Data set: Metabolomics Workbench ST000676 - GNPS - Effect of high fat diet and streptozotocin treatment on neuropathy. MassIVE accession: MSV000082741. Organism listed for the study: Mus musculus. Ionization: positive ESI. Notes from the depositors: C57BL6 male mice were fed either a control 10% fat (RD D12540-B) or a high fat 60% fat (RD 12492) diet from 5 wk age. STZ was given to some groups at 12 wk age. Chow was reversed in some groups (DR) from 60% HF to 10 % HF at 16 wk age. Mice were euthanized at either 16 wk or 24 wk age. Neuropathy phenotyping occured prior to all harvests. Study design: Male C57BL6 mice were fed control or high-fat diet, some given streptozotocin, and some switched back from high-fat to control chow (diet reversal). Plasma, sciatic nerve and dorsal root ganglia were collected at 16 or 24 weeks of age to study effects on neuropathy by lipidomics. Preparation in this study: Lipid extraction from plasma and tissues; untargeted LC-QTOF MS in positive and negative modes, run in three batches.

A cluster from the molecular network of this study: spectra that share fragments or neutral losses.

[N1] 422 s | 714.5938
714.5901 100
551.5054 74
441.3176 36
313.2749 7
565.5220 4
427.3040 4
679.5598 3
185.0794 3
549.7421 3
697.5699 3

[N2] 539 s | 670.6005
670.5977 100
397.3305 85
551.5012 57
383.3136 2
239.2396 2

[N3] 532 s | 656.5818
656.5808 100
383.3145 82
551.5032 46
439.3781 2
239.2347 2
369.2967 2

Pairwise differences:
N3 to N2: +14.0187, +CH2
N2 to N1: +43.9933, +CO2

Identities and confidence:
N2: Main product ions: 551.5012 C35H67O4+, 397.3305 C24H45O4+. C40H80NO6+; most likely C40H76O6 as [M+NH4]+. No structure assigned.
N3: C39H78NO6+; most likely C39H74O6 as [M+NH4]+. No structure assigned. Likely class: Glycerolipids.
N1: The ion is C41H80NO8+.
